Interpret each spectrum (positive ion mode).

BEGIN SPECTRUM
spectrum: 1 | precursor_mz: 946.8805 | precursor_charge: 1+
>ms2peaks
647.5973 1000 [C42H79O4+]
91.9493 777
95.0857 746 [C7H11+]
83.0859 632 [C6H11+]
97.1016 453 [C7H13+]
81.0702 430 [C6H9+]
109.1016 427 [C8H13+]
673.6175 414 [C44H81O4+]
577.5197 401 [C37H69O4+]
123.1176 353 [C9H15+]
121.1021 321 [C9H13+]
675.6264 308 [C44H83O4+]
69.0700 295 [C5H9+]
649.6176 280 [C42H81O4+]
603.5305 266
67.0546 262 [C5H7+]
135.1179 259 [C10H15+]
71.0858 234 [C5H11+]
265.2538 197 [C18H33O+]
631.5738 178
85.1018 172 [C6H13+]
261.9921 142
242.2931 139
END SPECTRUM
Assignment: triacylglycerol; TG 57:2; C60H112O6; [M+NH4]+. Retention 21.9 min. Collision energy 27.5.

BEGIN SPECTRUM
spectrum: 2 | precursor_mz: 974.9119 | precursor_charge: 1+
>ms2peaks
675.6328 1000 [C44H83O4+]
95.0858 646 [C7H11+]
603.5371 438 [C39H71O4+]
97.1018 392 [C7H13+]
81.0702 339 [C6H9+]
83.0858 312 [C6H11+]
91.9505 273
71.0858 267 [C5H11+]
703.6545 261
121.1018 248 [C9H13+]
109.1017 236 [C8H13+]
69.0702 224 [C5H9+]
265.2541 212 [C18H33O+]
111.1175 204 [C8H15+]
123.1171 173 [C9H15+]
575.5053 172 [C37H67O4+]
135.1167 156 [C10H15+]
85.1015 153 [C6H13+]
149.1336 128 [C11H17+]
577.5173 128 [C37H69O4+]
677.6425 111 [C44H85O4+]
673.6139 107 [C44H81O4+]
762.6500 98
689.6460 97 [C45H85O4+]
247.2450 97
157.0766 87
305.7497 87
672.5154 86
608.3277 85
957.0714 84
END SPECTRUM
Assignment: The ion is C62H120NO6+. Estimated probability 0.99. Retention 22.1 min. Collision energy 27.5.

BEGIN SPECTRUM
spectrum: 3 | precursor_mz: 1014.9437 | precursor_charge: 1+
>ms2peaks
91.9486 1000
715.6632 951 [C47H87O4+]
91.9549 795
83.0860 753 [C6H11+]
81.0702 737 [C6H9+]
95.0861 720 [C7H11+]
603.5339 707 [C39H71O4+]
111.1175 604 [C8H15+]
109.1018 602 [C8H13+]
97.1019 587 [C7H13+]
123.1172 432 [C9H15+]
841.6102 383
318.3716 370
71.0864 344 [C5H11+]
446.1157 340
138.1367 339
199.9903 321
211.1836 298
END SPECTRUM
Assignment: [M+NH4]+ of TG 62:3, C65H120O6 (rule-based lipid annotation). Retention 22.2 min. Collision energy 27.5.

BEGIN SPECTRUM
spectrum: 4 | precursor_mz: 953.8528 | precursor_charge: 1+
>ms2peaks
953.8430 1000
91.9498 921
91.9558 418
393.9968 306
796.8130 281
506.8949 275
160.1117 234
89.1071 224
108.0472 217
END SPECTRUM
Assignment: No annotation. Retention 22.2 min. Collision energy 27.5.

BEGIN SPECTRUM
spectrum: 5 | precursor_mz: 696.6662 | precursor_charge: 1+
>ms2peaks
369.3526 1000 [C27H45+]
161.1327 262 [C12H17+]
147.1169 237 [C11H15+]
135.1172 201 [C10H15+]
91.9491 150
243.2115 142 [C18H27+]
109.1016 124 [C8H13+]
175.1491 109 [C13H19+]
95.0858 103 [C7H11+]
83.0857 93 [C6H11+]
203.1801 91 [C15H23+]
149.1328 89 [C11H17+]
111.1174 77 [C8H15+]
81.0703 76 [C6H9+]
97.1015 72 [C7H13+]
215.1802 69 [C16H23+]
259.2432 67 [C19H31+]
137.1329 63 [C10H17+]
123.1174 61 [C9H15+]
133.1017 61 [C10H13+]
189.1644 60 [C14H21+]
179.1801 57 [C13H23+]
257.2267 57 [C19H29+]
121.1016 57 [C9H13+]
287.2744 57 [C21H35+]
91.9552 54
233.2278 50 [C17H29+]
327.2314 50 [C22H31O2+]
71.0857 48 [C5H11+]
229.1952 45 [C17H25+]
217.1959 44 [C16H25+]
205.1951 40 [C15H25+]
219.2121 39
165.1650 38
57.0703 38
637.7556 37
END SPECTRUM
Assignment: cholesteryl ester; CE 20:1; C47H82O2; [M+NH4]+. Retention 22.3 min. Collision energy 27.5.

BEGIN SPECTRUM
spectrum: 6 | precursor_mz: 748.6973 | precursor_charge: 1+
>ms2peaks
91.9541 1000
369.3530 672 [C27H45+]
91.9477 455
629.9753 262
122.1497 240
119.1218 220
299.0128 219
128.0747 200
127.0401 198
212.1918 189
59.0121 170 [C2H3O2+]
END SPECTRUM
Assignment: Fragments are those of a cholesteryl ester. Mass fits CE 24:3, C51H86O2, as [M+NH4]+. Retention 22.3 min. Collision energy 27.5.

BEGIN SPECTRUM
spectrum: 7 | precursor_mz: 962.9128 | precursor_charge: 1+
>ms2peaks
745.7086 1000 [C49H93O4+]
95.0858 728 [C7H11+]
439.3789 630 [C27H51O4+]
109.1017 529 [C8H13+]
663.6305 513 [C43H83O4+]
717.6786 463 [C47H89O4+]
85.1014 432 [C6H13+]
83.0857 426 [C6H11+]
81.0702 415 [C6H9+]
183.1748 410 [C12H23O+]
467.4114 388 [C29H55O4+]
71.0858 383 [C5H11+]
689.6468 379 [C45H85O4+]
97.1016 373 [C7H13+]
577.5208 342 [C37H69O4+]
69.0703 250 [C5H9+]
111.1171 209 [C8H15+]
91.9533 209
123.1173 205 [C9H15+]
549.4896 193 [C35H65O4+]
67.0545 178 [C5H7+]
489.5036 97 [C34H65O+]
137.1334 96 [C10H17+]
211.2072 94 [C14H27O+]
605.5528 89 [C39H73O4+]
461.4751 88 [C32H61O+]
125.1333 86 [C9H17+]
661.6091 85
691.6639 80 [C45H87O4+]
91.9471 79
135.1181 69 [C10H15+]
495.4381 68 [C31H59O4+]
265.2537 67 [C18H33O+]
121.1020 63 [C9H13+]
165.1649 55 [C12H21+]
239.2391 46 [C16H31O+]
END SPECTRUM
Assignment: [M+NH4]+ of TG 58:1, C61H116O6 (rule-based lipid annotation). Only the total of carbons and double bonds is known. Retention 22.3 min. Collision energy 27.5.

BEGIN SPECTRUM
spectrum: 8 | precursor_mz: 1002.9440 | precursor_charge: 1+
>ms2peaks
703.6644 1000 [C46H87O4+]
91.9511 865
95.0860 522 [C7H11+]
521.4569 376
83.0856 371 [C6H11+]
97.1015 349 [C7H13+]
109.1017 319 [C8H13+]
785.7336 301
731.6960 266 [C48H91O4+]
81.0702 248 [C6H9+]
265.2538 234 [C18H33O+]
85.1014 223 [C6H13+]
603.5386 212 [C39H71O4+]
183.1747 186 [C12H23O+]
447.4601 181 [C31H59O+]
121.1019 154 [C9H13+]
165.1645 148 [C12H21+]
163.1473 141 [C12H19+]
135.1173 138 [C10H15+]
337.7588 136
149.1332 133 [C11H17+]
658.4167 128
414.4911 121
147.0439 117 [C9H7O2+]
108.8528 104
END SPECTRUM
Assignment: The ion is C64H124NO6+. Class: Glycerolipids. Estimated probability 0.99. Retention 22.4 min. Collision energy 27.5.

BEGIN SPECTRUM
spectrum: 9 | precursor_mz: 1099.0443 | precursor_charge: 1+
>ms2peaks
799.7563 1000 [C53H99O4+]
603.5380 557
81.0702 402 [C6H9+]
575.5037 370
95.0857 355 [C7H11+]
827.7775 314
97.1014 271 [C7H13+]
83.0857 255 [C6H11+]
109.1017 245 [C8H13+]
91.9537 242
265.2534 239 [C18H33O+]
111.1174 165 [C8H15+]
121.1020 152 [C9H13+]
577.5225 144
135.1175 143 [C10H15+]
825.7654 108 [C55H101O4+]
123.1171 102 [C9H15+]
247.2411 96 [C18H31+]
91.9474 80
85.1014 77 [C6H13+]
471.4931 74 [C34H63+]
137.1326 72 [C10H17+]
461.4746 72 [C32H61O+]
165.1644 67 [C12H21+]
776.2695 66
712.5714 65
237.2220 64 [C16H29O+]
361.3342 61 [C21H45O4+]
149.1329 60 [C11H17+]
125.1328 53 [C9H17+]
END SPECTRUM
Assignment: The ion is C71H136NO6+. Class: Glycerolipids. Estimated probability 0.91. Retention 23.1 min. Collision energy 27.5.

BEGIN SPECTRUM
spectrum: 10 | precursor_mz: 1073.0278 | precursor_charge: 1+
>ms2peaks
773.7419 1000 [C51H97O4+]
95.0858 605 [C7H11+]
549.4892 508
577.5211 466
97.1013 434 [C7H13+]
827.7811 434 [C55H103O4+]
81.0701 422 [C6H9+]
799.7548 421 [C53H99O4+]
83.0858 370 [C6H11+]
109.1016 323 [C8H13+]
91.9519 275
521.4589 212
123.1175 205 [C9H15+]
85.1017 202 [C6H13+]
801.7717 182 [C53H101O4+]
111.1175 167 [C8H15+]
121.1020 162 [C9H13+]
489.5027 157 [C34H65O+]
461.4731 127 [C32H61O+]
211.2059 120 [C14H27O+]
265.2553 107 [C18H33O+]
125.1334 103 [C9H17+]
247.2428 97 [C18H31+]
839.1782 86
792.0089 86
183.1761 84 [C12H23O+]
149.1341 77 [C11H17+]
822.3477 76
171.1222 74
123.0589 73
134.0295 72
146.1281 67
END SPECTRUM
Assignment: Likely formula C69H130O6 ([M+NH4]+, ion C69H134NO6+). Estimated probability 0.96. Retention 23.1 min. Collision energy 27.5.

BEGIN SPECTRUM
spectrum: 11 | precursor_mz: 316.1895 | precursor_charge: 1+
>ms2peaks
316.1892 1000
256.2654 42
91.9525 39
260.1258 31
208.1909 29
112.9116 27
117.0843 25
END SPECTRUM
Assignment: Not annotated. Retention 23.2 min. Collision energy 27.5.

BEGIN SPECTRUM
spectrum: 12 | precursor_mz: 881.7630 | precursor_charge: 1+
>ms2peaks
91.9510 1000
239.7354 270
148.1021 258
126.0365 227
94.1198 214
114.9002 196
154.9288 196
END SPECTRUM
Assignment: Unassigned. Retention 23.3 min. Collision energy 27.5.

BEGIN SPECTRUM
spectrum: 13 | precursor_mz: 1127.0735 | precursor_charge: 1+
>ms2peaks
827.7878 1000 [C55H103O4+]
603.5328 737
83.0858 397 [C6H11+]
91.9508 379
95.0858 333 [C7H11+]
81.0701 301 [C6H9+]
265.2537 281 [C18H33O+]
853.7903 265
575.5015 240
135.1172 232 [C10H15+]
123.1175 230 [C9H15+]
121.1019 229 [C9H13+]
956.2413 225
109.1017 218 [C8H13+]
145.9708 171
END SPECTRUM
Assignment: The ion is C73H140NO6+. Estimated probability 0.99. Retention 23.5 min. Collision energy 27.5.

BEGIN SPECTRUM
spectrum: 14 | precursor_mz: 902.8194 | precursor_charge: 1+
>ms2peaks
603.5413 1000 [C39H71O4+]
91.9510 737
95.0858 437 [C7H11+]
83.0859 323 [C6H11+]
81.0702 261 [C6H9+]
265.2532 261 [C18H33O+]
553.3665 230
121.1020 225 [C9H13+]
67.0546 222 [C5H7+]
663.5572 222 [C41H75O6+]
389.1225 221
135.1159 221 [C10H15+]
247.2433 213 [C18H31+]
402.2152 213
97.1018 199 [C7H13+]
220.2547 195
85.8767 174
END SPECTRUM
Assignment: The ion is C57H108NO6+. Class: Glycerolipids. Estimated probability 1.00. Retention 25.1 min. Collision energy 27.5.

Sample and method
Source: Mus musculus
MS platform: Thermo Q Exactive Orbitrap
Study design: Mice on different diets (control, high-fat diet, linoleic acid-enriched diet) were treated with dimethyl fumarate or vehicle in an EAE model of multiple sclerosis. Plasma lipidomics tests how diet changes the response to dimethyl fumarate.
Material: blood plasma
Treatment: vehicle
Medium: linoleic acid-enriched diet
Run details: sample source: Plasma; diet: LA
Data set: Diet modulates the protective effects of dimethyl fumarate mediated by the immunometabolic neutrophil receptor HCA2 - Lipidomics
